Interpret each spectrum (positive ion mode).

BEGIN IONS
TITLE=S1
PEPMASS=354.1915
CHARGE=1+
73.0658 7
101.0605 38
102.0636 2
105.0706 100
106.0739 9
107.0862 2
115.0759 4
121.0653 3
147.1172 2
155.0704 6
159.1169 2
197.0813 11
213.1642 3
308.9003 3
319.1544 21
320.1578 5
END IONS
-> Likely formula C18H24O6 ([M+NH4]+, ion C18H28NO6+). Estimated probability 0.90. Retention 10.0 min.

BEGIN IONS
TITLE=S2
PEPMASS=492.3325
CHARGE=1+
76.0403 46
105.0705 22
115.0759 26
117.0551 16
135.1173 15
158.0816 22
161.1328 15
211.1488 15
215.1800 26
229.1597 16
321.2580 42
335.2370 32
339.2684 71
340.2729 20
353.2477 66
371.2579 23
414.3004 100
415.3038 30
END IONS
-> Likely formula C28H45NO6 ([M+H]+, ion C28H46NO6+). Estimated probability 0.94. Retention 10.0 min.

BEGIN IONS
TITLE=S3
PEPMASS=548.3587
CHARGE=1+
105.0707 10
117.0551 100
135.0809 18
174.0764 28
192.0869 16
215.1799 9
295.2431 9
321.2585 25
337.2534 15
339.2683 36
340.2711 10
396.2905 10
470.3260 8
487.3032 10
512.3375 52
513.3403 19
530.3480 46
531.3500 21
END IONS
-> Ion formula C31H50NO7+; adduct and structure open. Another ion of the same compound would help confirm this. Estimated probability 0.94. Retention 10.0 min.

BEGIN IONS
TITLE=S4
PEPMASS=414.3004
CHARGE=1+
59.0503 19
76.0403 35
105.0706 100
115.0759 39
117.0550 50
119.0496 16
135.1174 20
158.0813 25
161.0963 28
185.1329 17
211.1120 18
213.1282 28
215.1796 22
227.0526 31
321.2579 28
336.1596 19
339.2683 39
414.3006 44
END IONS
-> Ion formula C26H40NO3+; adduct and structure open. May be an in-source fragment. Estimated probability 0.98. Retention 10.0 min.

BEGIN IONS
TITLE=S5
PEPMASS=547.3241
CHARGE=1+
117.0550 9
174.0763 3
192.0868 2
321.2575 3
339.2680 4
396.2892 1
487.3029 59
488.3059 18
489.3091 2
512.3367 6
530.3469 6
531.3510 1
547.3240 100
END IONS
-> Fragment formulas: 487.3029 C27H44NaO6+, 117.0550 C5H9O3+. Likely formula C29H48O8 ([M+Na]+, ion C29H48NaO8+). Estimated probability 0.93. Retention 10.1 min.

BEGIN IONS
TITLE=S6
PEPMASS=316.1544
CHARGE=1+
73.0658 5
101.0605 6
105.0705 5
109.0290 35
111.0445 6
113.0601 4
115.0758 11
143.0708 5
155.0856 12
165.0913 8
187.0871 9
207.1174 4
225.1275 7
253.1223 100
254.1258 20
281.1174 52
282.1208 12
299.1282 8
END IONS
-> Ion formula C18H22NO4+; adduct and structure open. Estimated probability 1.00. Retention 10.1 min.

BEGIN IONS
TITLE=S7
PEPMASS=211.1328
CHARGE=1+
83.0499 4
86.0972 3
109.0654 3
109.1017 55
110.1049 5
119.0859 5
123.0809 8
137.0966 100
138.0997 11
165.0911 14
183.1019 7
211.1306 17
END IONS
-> Fragments: 183.1019 C10H15O3+, 165.0911 C10H13O2+, 137.0966 C9H13O+, 123.0809 C8H11O+, 119.0859 C9H11+, 109.1017 C8H13+. Ion formula C12H19O3+; adduct and structure open. Estimated probability 1.00. Retention 10.1 min.

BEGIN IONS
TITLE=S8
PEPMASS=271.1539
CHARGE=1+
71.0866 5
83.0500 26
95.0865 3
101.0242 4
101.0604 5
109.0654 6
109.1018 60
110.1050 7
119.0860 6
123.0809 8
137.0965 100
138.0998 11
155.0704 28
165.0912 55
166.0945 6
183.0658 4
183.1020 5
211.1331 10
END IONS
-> Likely formula C14H22O5 ([M+H]+, ion C14H23O5+). Estimated probability 0.91. Retention 10.1 min.

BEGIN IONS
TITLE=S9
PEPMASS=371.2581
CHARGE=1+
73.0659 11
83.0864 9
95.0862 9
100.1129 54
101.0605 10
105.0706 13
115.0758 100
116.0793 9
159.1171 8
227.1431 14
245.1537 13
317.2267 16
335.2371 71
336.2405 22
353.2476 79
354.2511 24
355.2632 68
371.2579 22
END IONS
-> Ion formula C24H35O3+; adduct and structure open. Class: Steroids and steroid derivatives. Estimated probability 1.00. Retention 10.2 min.

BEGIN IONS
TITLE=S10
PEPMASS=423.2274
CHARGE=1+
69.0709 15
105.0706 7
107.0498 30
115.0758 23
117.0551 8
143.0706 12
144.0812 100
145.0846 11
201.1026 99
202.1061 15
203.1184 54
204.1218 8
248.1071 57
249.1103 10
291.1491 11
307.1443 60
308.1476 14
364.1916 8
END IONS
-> Likely formula C25H30N2O4 ([M+H]+, ion C25H31N2O4+). Estimated probability 0.96. Retention 10.2 min.

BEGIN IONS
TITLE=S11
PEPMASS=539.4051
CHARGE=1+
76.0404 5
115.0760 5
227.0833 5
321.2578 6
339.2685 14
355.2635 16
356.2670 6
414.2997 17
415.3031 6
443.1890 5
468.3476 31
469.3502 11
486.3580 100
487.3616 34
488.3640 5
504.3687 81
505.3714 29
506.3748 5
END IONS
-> Main product ions: 504.3687 C30H50NO5+, 486.3580 C30H48NO4+. Likely formula C30H51NO6 ([M+NH4]+, ion C30H55N2O6+). Estimated probability 0.97. Retention 10.2 min.

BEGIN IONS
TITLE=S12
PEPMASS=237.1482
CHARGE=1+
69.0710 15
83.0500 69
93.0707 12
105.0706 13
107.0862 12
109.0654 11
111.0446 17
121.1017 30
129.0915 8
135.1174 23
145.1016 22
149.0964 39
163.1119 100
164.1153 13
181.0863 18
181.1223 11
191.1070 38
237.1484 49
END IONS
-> Fragment formulas: 191.1070 C12H15O2+, 163.1119 C11H15O+, 149.0964 C10H13O+, 83.0500 C5H7O+. Ion formula C14H21O3+; adduct and structure open. Estimated probability 1.00. Retention 10.2 min.

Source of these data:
Source: Fusarium fujikuroi
Mass spectrometer: Q Exactive
Sample: material: culture extract; medium: high-nitrogen ICI medium (60 mM NH4NO3); treatment: unconditioned medium control
Dataset: Fusarium
Accession: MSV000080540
